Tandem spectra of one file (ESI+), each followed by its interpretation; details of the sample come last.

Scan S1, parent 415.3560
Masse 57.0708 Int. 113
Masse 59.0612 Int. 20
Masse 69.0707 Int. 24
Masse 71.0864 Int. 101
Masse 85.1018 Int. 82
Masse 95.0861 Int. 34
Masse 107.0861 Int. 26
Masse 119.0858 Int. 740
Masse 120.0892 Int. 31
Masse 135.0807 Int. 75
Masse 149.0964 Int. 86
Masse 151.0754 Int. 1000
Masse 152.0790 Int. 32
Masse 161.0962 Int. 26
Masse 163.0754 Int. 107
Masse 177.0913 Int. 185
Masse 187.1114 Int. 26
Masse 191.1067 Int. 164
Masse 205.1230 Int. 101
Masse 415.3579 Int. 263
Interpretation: Composition C28H47O2+; not identified further. Retention time: 6.4 min.
Peaks: 415.3579 = C28H47O2+ (precursor); 205.1230 = C13H17O2+; 191.1067 = C12H15O2+; 177.0913 = C11H13O2+; 163.0754 = C10H11O2+; 151.0754 = C9H11O2+; 149.0964 = C10H13O+; 135.0807 = C9H11O+; 119.0858 = C9H11+; 85.1018 = C6H13+; 71.0864 = C5H11+; 57.0708 = C4H9+

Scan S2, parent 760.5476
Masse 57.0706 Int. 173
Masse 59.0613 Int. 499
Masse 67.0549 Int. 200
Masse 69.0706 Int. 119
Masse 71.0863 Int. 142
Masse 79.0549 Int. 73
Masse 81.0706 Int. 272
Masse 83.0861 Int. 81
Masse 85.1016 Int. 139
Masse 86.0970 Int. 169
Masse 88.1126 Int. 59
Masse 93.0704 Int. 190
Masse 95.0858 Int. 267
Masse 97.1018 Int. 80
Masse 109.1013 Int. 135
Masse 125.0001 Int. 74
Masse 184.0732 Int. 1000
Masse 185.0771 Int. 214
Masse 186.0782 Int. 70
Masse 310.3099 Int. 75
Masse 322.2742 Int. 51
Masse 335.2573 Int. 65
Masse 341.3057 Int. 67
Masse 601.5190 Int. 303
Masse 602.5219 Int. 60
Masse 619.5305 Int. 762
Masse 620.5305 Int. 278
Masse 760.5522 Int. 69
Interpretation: Composition C41H79NO9P+; not identified further. Class: Glycerophospholipids. Retention time: 6.6 min.
Peaks: 760.5522 = C41H79NO9P+ (precursor); 619.5305 = C39H71O5+ (loss of C2H8NO4P); 601.5190 = C39H69O4+ (loss of C2H10NO5P); 341.3057 = C21H41O3+; 335.2573 = C21H35O3+; 322.2742 = C20H36NO2+; 310.3099 = C20H40NO+; 125.0001 = C2H6O4P+; 109.1013 = C8H13+; 97.1018 = C7H13+; 95.0858 = C7H11+; 93.0704 = C7H9+; 88.1126 = C5H14N+; 86.0970 = C5H12N+; 85.1016 = C6H13+; 83.0861 = C6H11+; 81.0706 = C6H9+; 79.0549 = C6H7+; 71.0863 = C5H11+; 69.0706 = C5H9+; 67.0549 = C5H7+; 57.0706 = C4H9+

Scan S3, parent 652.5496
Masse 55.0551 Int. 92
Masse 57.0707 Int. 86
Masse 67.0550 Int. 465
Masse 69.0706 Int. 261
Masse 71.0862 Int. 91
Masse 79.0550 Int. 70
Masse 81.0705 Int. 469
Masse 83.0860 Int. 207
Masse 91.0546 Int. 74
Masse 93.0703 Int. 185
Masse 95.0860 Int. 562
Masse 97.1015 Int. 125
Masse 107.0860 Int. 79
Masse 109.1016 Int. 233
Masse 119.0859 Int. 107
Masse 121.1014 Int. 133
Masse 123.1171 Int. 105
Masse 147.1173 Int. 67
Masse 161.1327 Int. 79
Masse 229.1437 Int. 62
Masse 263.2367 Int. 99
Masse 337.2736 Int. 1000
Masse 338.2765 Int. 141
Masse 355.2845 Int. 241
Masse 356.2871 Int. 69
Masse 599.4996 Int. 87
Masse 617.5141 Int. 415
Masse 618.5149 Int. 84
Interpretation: Composition C39H74NO6+; not identified further. Class: Glycerolipids. Retention time: 7.0 min.
Peaks: 617.5141 = C39H69O5+ (loss of H2O + NH3); 355.2845 = C21H39O4+; 337.2736 = C21H37O3+; 263.2367 = C18H31O+; 229.1437 = C12H21O4+; 161.1327 = C12H17+; 147.1173 = C11H15+; 123.1171 = C9H15+; 121.1014 = C9H13+; 119.0859 = C9H11+; 109.1016 = C8H13+; 107.0860 = C8H11+; 97.1015 = C7H13+; 95.0860 = C7H11+; 93.0703 = C7H9+; 91.0546 = C7H7+; 83.0860 = C6H11+; 81.0705 = C6H9+; 79.0550 = C6H7+; 71.0862 = C5H11+; 69.0706 = C5H9+; 67.0550 = C5H7+; 57.0707 = C4H9+; 55.0551 = C4H7+

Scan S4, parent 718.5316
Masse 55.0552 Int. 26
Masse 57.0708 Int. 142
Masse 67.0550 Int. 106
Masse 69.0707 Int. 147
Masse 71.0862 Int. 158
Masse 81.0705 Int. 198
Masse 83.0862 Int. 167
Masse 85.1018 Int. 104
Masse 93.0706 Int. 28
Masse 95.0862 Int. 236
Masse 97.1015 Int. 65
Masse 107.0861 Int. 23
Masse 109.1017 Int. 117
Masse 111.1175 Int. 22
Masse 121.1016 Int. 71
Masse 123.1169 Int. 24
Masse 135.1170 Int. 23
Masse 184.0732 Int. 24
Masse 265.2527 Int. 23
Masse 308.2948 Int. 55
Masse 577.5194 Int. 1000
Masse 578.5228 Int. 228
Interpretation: PE 34:1, C39H76NO8P, [M+H]+ (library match). Class: phosphatidylethanolamine. Retention time: 9.1 min.
Peaks: 577.5194 = C37H69O4+ (loss of C2H8NO4P); 308.2948 = C20H38NO+; 265.2527 = C18H33O+; 135.1170 = C10H15+; 123.1169 = C9H15+; 121.1016 = C9H13+; 111.1175 = C8H15+; 109.1017 = C8H13+; 107.0861 = C8H11+; 97.1015 = C7H13+; 95.0862 = C7H11+; 93.0706 = C7H9+; 85.1018 = C6H13+; 83.0862 = C6H11+; 81.0705 = C6H9+; 71.0862 = C5H11+; 69.0707 = C5H9+; 67.0550 = C5H7+; 57.0708 = C4H9+; 55.0552 = C4H7+

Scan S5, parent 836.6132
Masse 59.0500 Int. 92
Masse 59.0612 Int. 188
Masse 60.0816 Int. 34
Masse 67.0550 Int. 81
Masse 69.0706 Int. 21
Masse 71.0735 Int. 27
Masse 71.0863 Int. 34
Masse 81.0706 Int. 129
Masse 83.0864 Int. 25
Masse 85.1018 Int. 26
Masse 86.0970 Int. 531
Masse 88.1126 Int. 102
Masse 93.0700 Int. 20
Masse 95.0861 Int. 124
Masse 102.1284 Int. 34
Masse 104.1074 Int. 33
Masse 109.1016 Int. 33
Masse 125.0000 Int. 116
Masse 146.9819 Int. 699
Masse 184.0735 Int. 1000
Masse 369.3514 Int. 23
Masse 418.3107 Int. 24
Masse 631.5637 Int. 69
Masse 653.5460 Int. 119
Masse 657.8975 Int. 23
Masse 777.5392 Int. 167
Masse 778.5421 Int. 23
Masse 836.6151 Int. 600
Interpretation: Composition C46H88NNaO8P+; not identified further. Class: Glycerophospholipids. This ion alone may not settle the call. Retention time: 10.5 min.
Peaks: 836.6151 = C46H88NNaO8P+ (precursor); 777.5392 = C43H79NaO8P+ (loss of C3H9N); 146.9819 = C2H5NaO4P+; 95.0861 = C7H11+; 88.1126 = C5H14N+; 86.0970 = C5H12N+; 81.0706 = C6H9+; 67.0550 = C5H7+; 59.0500 = C3H7O+

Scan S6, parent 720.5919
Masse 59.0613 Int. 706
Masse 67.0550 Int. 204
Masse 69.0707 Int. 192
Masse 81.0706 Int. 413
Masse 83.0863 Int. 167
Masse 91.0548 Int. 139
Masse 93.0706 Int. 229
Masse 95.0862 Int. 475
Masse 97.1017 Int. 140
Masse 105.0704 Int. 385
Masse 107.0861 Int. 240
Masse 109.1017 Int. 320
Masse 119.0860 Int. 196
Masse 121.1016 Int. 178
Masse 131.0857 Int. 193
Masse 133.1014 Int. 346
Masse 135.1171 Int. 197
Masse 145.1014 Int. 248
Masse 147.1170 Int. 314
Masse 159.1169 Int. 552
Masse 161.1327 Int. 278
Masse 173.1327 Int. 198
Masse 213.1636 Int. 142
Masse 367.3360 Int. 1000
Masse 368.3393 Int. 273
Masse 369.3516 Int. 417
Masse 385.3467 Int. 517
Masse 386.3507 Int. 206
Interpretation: Likely formula C47H74O4 ([M+NH4]+, ion C47H78NO4+). Class: Steroids and steroid derivatives. Retention time: 11.0 min.
Peaks: 385.3467 = C27H45O+; 369.3516 = C27H45+; 367.3360 = C27H43+; 213.1636 = C16H21+; 173.1327 = C13H17+; 161.1327 = C12H17+; 159.1169 = C12H15+; 147.1170 = C11H15+; 145.1014 = C11H13+; 135.1171 = C10H15+; 133.1014 = C10H13+; 131.0857 = C10H11+; 121.1016 = C9H13+; 119.0860 = C9H11+; 109.1017 = C8H13+; 107.0861 = C8H11+; 105.0704 = C8H9+; 97.1017 = C7H13+; 95.0862 = C7H11+; 93.0706 = C7H9+; 91.0548 = C7H7+; 83.0863 = C6H11+; 81.0706 = C6H9+; 69.0707 = C5H9+; 67.0550 = C5H7+
Ranked candidates for C47H74O4 [M+NH4]+: CCCCCC(O)C=CC1C(=O)C=CC1CC=CCCCC(=O)OC1CCC2(C)C(=CCC3C2CCC2(C)C(C(C)CCCC(C)C)CCC32)C1 0.47; none of these 0.53

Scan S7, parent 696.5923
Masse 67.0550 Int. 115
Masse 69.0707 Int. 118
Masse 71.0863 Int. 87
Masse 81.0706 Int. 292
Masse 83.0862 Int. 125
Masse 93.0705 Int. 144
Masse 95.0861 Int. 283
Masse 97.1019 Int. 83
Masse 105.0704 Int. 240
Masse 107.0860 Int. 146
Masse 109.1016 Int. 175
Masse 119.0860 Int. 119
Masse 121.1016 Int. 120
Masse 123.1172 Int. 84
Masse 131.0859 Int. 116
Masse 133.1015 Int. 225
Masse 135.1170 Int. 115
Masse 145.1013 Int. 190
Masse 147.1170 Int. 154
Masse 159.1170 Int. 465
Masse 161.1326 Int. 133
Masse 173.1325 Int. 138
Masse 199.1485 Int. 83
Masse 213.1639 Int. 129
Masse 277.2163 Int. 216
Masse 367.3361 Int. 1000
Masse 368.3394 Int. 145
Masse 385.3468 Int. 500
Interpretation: Likely formula C45H74O4 ([M+NH4]+, ion C45H78NO4+). Class: Steroids and steroid derivatives. Retention time: 11.0 min.
Peaks: 385.3468 = C27H45O+; 367.3361 = C27H43+; 277.2163 = C18H29O2+; 213.1639 = C16H21+; 199.1485 = C15H19+; 173.1325 = C13H17+; 161.1326 = C12H17+; 159.1170 = C12H15+; 147.1170 = C11H15+; 145.1013 = C11H13+; 135.1170 = C10H15+; 133.1015 = C10H13+; 131.0859 = C10H11+; 123.1172 = C9H15+; 121.1016 = C9H13+; 119.0860 = C9H11+; 109.1016 = C8H13+; 107.0860 = C8H11+; 105.0704 = C8H9+; 97.1019 = C7H13+; 95.0861 = C7H11+; 93.0705 = C7H9+; 83.0862 = C6H11+; 81.0706 = C6H9+; 71.0863 = C5H11+; 69.0707 = C5H9+; 67.0550 = C5H7+

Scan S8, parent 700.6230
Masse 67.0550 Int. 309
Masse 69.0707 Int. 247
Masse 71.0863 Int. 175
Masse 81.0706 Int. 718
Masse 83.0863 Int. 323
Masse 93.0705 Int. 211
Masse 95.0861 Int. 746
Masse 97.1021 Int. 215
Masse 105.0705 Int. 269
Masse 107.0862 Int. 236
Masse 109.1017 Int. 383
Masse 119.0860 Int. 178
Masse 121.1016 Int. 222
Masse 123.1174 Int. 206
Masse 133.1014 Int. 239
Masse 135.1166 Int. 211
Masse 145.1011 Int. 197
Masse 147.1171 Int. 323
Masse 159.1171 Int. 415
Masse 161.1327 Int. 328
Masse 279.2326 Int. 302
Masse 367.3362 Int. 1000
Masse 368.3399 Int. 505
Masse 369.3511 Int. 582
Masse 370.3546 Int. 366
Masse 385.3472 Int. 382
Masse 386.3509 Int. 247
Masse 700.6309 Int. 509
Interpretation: Likely formula C45H78O4 ([M+NH4]+, ion C45H82NO4+). Class: Steroids and steroid derivatives. Retention time: 11.2 min.
Peaks: 700.6309 = C45H82NO4+ (precursor); 385.3472 = C27H45O+; 369.3511 = C27H45+; 367.3362 = C27H43+; 279.2326 = C18H31O2+; 161.1327 = C12H17+; 159.1171 = C12H15+; 147.1171 = C11H15+; 145.1011 = C11H13+; 135.1166 = C10H15+; 133.1014 = C10H13+; 123.1174 = C9H15+; 121.1016 = C9H13+; 119.0860 = C9H11+; 109.1017 = C8H13+; 107.0862 = C8H11+; 105.0705 = C8H9+; 97.1021 = C7H13+; 95.0861 = C7H11+; 93.0705 = C7H9+; 83.0863 = C6H11+; 81.0706 = C6H9+; 71.0863 = C5H11+; 69.0707 = C5H9+; 67.0550 = C5H7+
Ranked candidates for C45H78O4 [M+NH4]+: CCCCCCCCC1OC1CCCCCCCC(=O)OC1CCC2(C)C3CCC4(C)C(C(C)CCCC(C)C)CCC4C3CC3OC32C1 0.25; CCCCCCC(O)CC=CCCCCCCCC(=O)OC1CC(O)CC2=CCC3C4CCC(C(C)CCCC(C)C)C4(C)CCC3C21C 0.05; CCCCCCCCCCCCCC1COC(C(=O)OC2CCC3(C)C(=CCC4C3CCC3(C)C(C(C)CCCC(C)C)CCC43)C2)CO1 0.04; none of these 0.66

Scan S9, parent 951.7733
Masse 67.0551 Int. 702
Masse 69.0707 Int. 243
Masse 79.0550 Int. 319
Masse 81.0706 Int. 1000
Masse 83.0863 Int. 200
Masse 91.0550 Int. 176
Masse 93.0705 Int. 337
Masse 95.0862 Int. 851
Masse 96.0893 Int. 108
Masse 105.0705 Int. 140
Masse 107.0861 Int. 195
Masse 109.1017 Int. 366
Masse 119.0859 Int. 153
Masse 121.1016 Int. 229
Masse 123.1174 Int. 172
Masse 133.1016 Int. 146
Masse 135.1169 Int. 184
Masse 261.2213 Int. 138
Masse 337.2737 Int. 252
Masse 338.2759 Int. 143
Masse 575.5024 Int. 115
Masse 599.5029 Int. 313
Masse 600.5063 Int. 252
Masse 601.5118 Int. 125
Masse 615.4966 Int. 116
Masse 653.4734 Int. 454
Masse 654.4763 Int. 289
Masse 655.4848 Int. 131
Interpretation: Composition C59H103N2O7+; not identified further. This ion alone may not settle the call. Retention time: 11.5 min.
Peaks: 655.4848 = C40H65NO6+•; 654.4763 = C40H64NO6+; 337.2737 = C21H37O3+; 261.2213 = C18H29O+; 135.1169 = C10H15+; 133.1016 = C10H13+; 123.1174 = C9H15+; 121.1016 = C9H13+; 119.0859 = C9H11+; 109.1017 = C8H13+; 107.0861 = C8H11+; 105.0705 = C8H9+; 95.0862 = C7H11+; 93.0705 = C7H9+; 91.0550 = C7H7+; 83.0863 = C6H11+; 81.0706 = C6H9+; 79.0550 = C6H7+; 69.0707 = C5H9+; 67.0551 = C5H7+

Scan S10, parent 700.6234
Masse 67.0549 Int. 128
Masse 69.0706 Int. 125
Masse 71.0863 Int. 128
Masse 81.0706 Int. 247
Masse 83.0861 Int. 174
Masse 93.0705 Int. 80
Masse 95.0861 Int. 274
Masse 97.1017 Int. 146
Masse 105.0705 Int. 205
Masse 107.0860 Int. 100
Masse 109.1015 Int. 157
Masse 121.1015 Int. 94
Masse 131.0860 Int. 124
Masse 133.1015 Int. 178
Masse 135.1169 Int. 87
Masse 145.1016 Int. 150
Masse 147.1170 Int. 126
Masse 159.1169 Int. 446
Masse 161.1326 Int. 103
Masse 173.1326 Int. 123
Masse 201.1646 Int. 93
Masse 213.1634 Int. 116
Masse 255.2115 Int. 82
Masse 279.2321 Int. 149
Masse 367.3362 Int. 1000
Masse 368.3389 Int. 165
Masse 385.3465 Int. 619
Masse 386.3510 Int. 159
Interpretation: Likely formula C45H78O4 ([M+NH4]+, ion C45H82NO4+). Class: Steroids and steroid derivatives. Retention time: 11.6 min.
Peaks: 385.3465 = C27H45O+; 367.3362 = C27H43+; 279.2321 = C18H31O2+; 255.2115 = C19H27+; 213.1634 = C16H21+; 201.1646 = C15H21+; 173.1326 = C13H17+; 161.1326 = C12H17+; 159.1169 = C12H15+; 147.1170 = C11H15+; 145.1016 = C11H13+; 135.1169 = C10H15+; 133.1015 = C10H13+; 131.0860 = C10H11+; 121.1015 = C9H13+; 109.1015 = C8H13+; 107.0860 = C8H11+; 105.0705 = C8H9+; 97.1017 = C7H13+; 95.0861 = C7H11+; 93.0705 = C7H9+; 83.0861 = C6H11+; 81.0706 = C6H9+; 71.0863 = C5H11+; 69.0706 = C5H9+; 67.0549 = C5H7+
Ranked candidates for C45H78O4 [M+NH4]+: CCCCCCCCC1OC1CCCCCCCC(=O)OC1CCC2(C)C3CCC4(C)C(C(C)CCCC(C)C)CCC4C3CC3OC32C1 0.25; CCCCCCC(O)CC=CCCCCCCCC(=O)OC1CC(O)CC2=CCC3C4CCC(C(C)CCCC(C)C)C4(C)CCC3C21C 0.05; CCCCCCCCCCCCCC1COC(C(=O)OC2CCC3(C)C(=CCC4C3CCC3(C)C(C(C)CCCC(C)C)CCC43)C2)CO1 0.04; none of these 0.66

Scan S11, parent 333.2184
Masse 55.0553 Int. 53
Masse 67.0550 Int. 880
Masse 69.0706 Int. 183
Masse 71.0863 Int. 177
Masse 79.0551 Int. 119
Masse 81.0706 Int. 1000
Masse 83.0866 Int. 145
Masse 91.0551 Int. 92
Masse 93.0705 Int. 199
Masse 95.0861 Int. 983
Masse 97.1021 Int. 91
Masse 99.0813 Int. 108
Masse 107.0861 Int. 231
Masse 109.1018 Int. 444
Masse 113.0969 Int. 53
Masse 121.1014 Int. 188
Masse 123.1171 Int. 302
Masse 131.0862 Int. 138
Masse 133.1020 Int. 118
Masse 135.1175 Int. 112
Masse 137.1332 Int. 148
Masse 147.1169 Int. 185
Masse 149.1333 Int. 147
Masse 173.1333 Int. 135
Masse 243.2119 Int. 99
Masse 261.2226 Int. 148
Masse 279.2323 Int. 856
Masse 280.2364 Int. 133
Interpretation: Level 4: C17H33O4P | [M+H]+. Retention time: 12.0 min.
Peaks: 173.1333 = C13H17+ (loss of C4H17O4P); 149.1333 = C11H17+ (loss of C6H17O4P); 147.1169 = C11H15+ (loss of C6H19O4P); 137.1332 = C10H17+ (loss of C7H17O4P); 135.1175 = C10H15+ (loss of C7H19O4P); 133.1020 = C10H13+; 131.0862 = C10H11+; 123.1171 = C9H15+; 121.1014 = C9H13+; 113.0969 = C7H13O+; 109.1018 = C8H13+; 107.0861 = C8H11+; 99.0813 = C6H11O+; 97.1021 = C7H13+; 95.0861 = C7H11+; 93.0705 = C7H9+; 91.0551 = C7H7+; 83.0866 = C6H11+; 81.0706 = C6H9+; 79.0551 = C6H7+; 71.0863 = C5H11+; 69.0706 = C5H9+; 67.0550 = C5H7+; 55.0553 = C4H7+

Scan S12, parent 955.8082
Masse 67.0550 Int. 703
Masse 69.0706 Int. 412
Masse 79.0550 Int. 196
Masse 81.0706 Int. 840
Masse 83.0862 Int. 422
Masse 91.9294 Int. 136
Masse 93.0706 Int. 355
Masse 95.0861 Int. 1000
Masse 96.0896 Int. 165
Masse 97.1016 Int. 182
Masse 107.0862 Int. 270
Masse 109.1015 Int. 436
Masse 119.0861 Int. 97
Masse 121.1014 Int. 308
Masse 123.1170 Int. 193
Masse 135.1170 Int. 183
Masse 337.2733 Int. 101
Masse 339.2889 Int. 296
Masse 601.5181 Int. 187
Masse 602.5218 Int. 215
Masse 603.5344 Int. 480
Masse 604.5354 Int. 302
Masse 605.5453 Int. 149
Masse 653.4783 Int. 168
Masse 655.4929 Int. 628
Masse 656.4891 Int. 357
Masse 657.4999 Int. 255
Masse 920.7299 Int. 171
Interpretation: Composition C59H107N2O7+; not identified further. This ion alone may not settle the call. Retention time: 12.1 min.
Peaks: 657.4999 = C40H67NO6+•; 656.4891 = C40H66NO6+; 655.4929 = C41H67O6+; 339.2889 = C21H39O3+; 135.1170 = C10H15+; 123.1170 = C9H15+; 121.1014 = C9H13+; 119.0861 = C9H11+; 109.1015 = C8H13+; 107.0862 = C8H11+; 97.1016 = C7H13+; 95.0861 = C7H11+; 93.0706 = C7H9+; 83.0862 = C6H11+; 81.0706 = C6H9+; 79.0550 = C6H7+; 69.0706 = C5H9+; 67.0550 = C5H7+

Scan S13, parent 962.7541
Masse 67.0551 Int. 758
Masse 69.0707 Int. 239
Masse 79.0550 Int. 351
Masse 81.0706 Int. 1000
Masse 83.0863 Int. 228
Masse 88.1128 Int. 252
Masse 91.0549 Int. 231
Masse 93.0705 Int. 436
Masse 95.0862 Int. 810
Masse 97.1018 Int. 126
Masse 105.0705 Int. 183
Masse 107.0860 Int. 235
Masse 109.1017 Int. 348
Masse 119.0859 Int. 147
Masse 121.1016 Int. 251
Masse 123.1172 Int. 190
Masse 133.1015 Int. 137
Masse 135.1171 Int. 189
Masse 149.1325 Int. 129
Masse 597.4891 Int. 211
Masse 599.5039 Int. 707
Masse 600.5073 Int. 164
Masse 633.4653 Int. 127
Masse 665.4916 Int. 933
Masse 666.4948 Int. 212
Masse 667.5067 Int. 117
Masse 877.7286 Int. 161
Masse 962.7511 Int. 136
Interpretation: Precursor ion composition C61H101FNO6+; no structure assigned. Retention time: 12.1 min.
Peaks: 149.1325 = C11H17+; 135.1171 = C10H15+; 133.1015 = C10H13+; 123.1172 = C9H15+; 121.1016 = C9H13+; 119.0859 = C9H11+; 109.1017 = C8H13+; 97.1018 = C7H13+; 95.0862 = C7H11+; 88.1128 = C5H14N+; 83.0863 = C6H11+; 81.0706 = C6H9+; 69.0707 = C5H9+; 67.0551 = C5H7+

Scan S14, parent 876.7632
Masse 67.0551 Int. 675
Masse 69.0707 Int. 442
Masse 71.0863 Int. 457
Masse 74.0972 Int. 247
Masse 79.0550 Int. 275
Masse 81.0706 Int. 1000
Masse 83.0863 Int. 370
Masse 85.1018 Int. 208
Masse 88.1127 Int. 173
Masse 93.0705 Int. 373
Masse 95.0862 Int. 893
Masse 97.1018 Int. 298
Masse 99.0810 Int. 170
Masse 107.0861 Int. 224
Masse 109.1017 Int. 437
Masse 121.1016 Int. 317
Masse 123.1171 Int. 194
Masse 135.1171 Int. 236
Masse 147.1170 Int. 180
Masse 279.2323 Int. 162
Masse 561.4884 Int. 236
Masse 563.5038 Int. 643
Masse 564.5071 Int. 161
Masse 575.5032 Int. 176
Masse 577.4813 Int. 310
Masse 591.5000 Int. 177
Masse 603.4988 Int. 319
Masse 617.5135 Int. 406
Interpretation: Composition C54H102NO7+; not identified further. Class: Glycerolipids. Retention time: 12.1 min.
Peaks: 617.5135 = C39H69O5+; 603.4988 = C38H67O5+; 591.5000 = C37H67O5+; 577.4813 = C36H65O5+; 575.5032 = C37H67O4+; 563.5038 = C36H67O4+; 561.4884 = C36H65O4+; 279.2323 = C18H31O2+; 147.1170 = C11H15+; 135.1171 = C10H15+; 123.1171 = C9H15+; 121.1016 = C9H13+; 109.1017 = C8H13+; 107.0861 = C8H11+; 99.0810 = C6H11O+; 97.1018 = C7H13+; 95.0862 = C7H11+; 93.0705 = C7H9+; 85.1018 = C6H13+; 83.0863 = C6H11+; 81.0706 = C6H9+; 79.0550 = C6H7+; 71.0863 = C5H11+; 69.0707 = C5H9+; 67.0551 = C5H7+

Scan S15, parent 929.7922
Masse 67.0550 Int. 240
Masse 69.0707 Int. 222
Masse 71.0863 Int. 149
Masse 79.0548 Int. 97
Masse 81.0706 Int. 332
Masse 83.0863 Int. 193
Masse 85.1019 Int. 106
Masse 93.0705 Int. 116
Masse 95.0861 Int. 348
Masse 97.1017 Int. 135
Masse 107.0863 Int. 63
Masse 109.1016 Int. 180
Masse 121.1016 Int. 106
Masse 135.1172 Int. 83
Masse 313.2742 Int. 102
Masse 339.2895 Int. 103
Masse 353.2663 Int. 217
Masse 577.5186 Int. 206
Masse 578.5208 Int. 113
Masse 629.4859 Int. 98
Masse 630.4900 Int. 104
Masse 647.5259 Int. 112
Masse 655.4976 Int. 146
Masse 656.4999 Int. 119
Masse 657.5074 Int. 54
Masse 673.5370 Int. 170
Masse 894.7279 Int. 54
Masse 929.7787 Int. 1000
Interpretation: Composition C57H105N2O7+; not identified further. This ion alone may not settle the call. Retention time: 12.1 min.
Peaks: 657.5074 = C41H69O6+; 656.4999 = C41H68O6+•; 647.5259 = C40H71O6+; 630.4900 = C39H66O6+•; 578.5208 = C39H66N2O+•; 353.2663 = C16H37N2O6+; 339.2895 = C21H39O3+; 313.2742 = C19H37O3+; 135.1172 = C10H15+; 121.1016 = C9H13+; 109.1016 = C8H13+; 107.0863 = C8H11+; 97.1017 = C7H13+; 95.0861 = C7H11+; 93.0705 = C7H9+; 85.1019 = C6H13+; 83.0863 = C6H11+; 81.0706 = C6H9+; 79.0548 = C6H7+; 71.0863 = C5H11+; 69.0707 = C5H9+; 67.0550 = C5H7+

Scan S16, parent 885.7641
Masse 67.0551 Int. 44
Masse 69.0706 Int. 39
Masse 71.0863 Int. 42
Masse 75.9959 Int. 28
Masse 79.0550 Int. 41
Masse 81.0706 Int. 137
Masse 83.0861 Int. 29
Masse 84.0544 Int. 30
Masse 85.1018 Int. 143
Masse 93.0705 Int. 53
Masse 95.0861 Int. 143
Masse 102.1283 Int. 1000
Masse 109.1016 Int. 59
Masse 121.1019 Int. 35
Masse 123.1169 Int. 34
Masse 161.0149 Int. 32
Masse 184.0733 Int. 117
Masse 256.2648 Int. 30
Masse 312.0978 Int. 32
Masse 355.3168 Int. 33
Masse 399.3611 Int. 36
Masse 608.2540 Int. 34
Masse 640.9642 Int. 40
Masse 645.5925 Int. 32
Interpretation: Composition C55H101N2O6+; not identified further. This ion alone may not settle the call. Retention time: 12.5 min.
Peaks: 109.1016 = C8H13+; 102.1283 = C6H16N+; 95.0861 = C7H11+; 93.0705 = C7H9+; 85.1018 = C6H13+; 81.0706 = C6H9+; 79.0550 = C6H7+; 71.0863 = C5H11+; 67.0551 = C5H7+

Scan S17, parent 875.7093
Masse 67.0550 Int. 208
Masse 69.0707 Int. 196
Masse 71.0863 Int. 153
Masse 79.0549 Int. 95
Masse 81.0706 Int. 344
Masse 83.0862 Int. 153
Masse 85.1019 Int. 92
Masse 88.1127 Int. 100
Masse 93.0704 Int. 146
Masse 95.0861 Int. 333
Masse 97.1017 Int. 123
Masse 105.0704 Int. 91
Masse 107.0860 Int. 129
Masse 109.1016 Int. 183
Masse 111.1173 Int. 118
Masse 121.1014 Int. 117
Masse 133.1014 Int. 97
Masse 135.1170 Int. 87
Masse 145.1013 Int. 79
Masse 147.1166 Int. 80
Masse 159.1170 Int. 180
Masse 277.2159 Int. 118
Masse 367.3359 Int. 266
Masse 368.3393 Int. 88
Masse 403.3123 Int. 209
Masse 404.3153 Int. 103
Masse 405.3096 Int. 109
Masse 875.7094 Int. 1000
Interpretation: Tentative composition C55H96NaO6+. Retention time: 12.6 min.
Peaks: 875.7094 = C55H96NaO6+ (precursor); 159.1170 = C12H15+; 147.1166 = C11H15+; 145.1013 = C11H13+; 135.1170 = C10H15+; 133.1014 = C10H13+; 121.1014 = C9H13+; 111.1173 = C8H15+; 109.1016 = C8H13+; 107.0860 = C8H11+; 105.0704 = C8H9+; 97.1017 = C7H13+; 95.0861 = C7H11+; 93.0704 = C7H9+; 85.1019 = C6H13+; 83.0862 = C6H11+; 81.0706 = C6H9+; 79.0549 = C6H7+; 71.0863 = C5H11+; 69.0707 = C5H9+; 67.0550 = C5H7+

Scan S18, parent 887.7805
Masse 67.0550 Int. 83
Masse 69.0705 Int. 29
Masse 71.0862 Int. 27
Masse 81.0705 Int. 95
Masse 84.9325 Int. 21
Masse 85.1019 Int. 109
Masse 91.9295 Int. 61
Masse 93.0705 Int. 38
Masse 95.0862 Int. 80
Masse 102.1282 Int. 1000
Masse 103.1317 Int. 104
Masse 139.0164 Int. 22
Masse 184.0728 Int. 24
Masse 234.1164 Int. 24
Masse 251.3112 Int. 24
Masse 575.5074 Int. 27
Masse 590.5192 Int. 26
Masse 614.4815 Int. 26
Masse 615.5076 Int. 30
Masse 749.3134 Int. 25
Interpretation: Composition C55H103N2O6+; not identified further. This ion alone may not settle the call. Retention time: 12.7 min.
Peaks: 102.1282 = C6H16N+; 95.0862 = C7H11+; 85.1019 = C6H13+; 81.0705 = C6H9+; 67.0550 = C5H7+

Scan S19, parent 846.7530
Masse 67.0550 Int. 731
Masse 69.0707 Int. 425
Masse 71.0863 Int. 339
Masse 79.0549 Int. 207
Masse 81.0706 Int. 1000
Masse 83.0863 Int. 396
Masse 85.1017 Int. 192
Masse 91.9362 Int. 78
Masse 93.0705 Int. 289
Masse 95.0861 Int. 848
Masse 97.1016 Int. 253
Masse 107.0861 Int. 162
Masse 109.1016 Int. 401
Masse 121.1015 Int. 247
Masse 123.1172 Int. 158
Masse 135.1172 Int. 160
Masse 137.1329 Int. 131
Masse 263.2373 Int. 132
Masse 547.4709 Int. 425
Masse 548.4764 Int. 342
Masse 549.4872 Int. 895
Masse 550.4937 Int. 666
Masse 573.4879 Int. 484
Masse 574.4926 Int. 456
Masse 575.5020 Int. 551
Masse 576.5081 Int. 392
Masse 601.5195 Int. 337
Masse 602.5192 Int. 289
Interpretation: Composition C53H100NO6+; not identified further. Class: Glycerolipids. Retention time: 12.8 min.
Peaks: 602.5192 = C38H68NO4+; 601.5195 = C39H69O4+; 575.5020 = C37H67O4+; 573.4879 = C37H65O4+; 549.4872 = C35H65O4+; 547.4709 = C35H63O4+; 263.2373 = C18H31O+; 137.1329 = C10H17+; 135.1172 = C10H15+; 123.1172 = C9H15+; 121.1015 = C9H13+; 109.1016 = C8H13+; 107.0861 = C8H11+; 97.1016 = C7H13+; 95.0861 = C7H11+; 93.0705 = C7H9+; 85.1017 = C6H13+; 83.0863 = C6H11+; 81.0706 = C6H9+; 79.0549 = C6H7+; 71.0863 = C5H11+; 69.0707 = C5H9+; 67.0550 = C5H7+

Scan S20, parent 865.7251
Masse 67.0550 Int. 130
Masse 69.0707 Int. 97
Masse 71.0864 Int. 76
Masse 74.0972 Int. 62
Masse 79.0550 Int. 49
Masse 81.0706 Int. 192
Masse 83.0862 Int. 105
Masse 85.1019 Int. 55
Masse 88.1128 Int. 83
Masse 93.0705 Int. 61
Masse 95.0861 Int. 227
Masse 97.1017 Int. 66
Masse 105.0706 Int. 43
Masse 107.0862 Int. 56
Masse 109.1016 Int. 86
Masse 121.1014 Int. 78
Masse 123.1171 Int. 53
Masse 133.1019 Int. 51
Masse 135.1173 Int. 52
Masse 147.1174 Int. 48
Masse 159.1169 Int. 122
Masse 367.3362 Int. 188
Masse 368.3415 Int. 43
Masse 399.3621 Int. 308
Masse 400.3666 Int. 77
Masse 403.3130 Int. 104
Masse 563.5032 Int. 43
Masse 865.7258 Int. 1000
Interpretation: Tentative composition C54H98NaO6+. Retention time: 12.9 min.
Peaks: 865.7258 = C54H98NaO6+ (precursor); 159.1169 = C12H15+; 147.1174 = C11H15+; 135.1173 = C10H15+; 133.1019 = C10H13+; 123.1171 = C9H15+; 121.1014 = C9H13+; 109.1016 = C8H13+; 107.0862 = C8H11+; 105.0706 = C8H9+; 97.1017 = C7H13+; 95.0861 = C7H11+; 93.0705 = C7H9+; 85.1019 = C6H13+; 83.0862 = C6H11+; 81.0706 = C6H9+; 79.0550 = C6H7+; 71.0864 = C5H11+; 69.0707 = C5H9+; 67.0550 = C5H7+

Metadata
Organism or sample type: Homo sapiens
Preparation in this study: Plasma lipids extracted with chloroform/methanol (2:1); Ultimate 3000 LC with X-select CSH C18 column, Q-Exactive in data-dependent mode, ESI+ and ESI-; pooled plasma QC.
Extract: chloroform/methanol (2:1)
Material: plasma
Project: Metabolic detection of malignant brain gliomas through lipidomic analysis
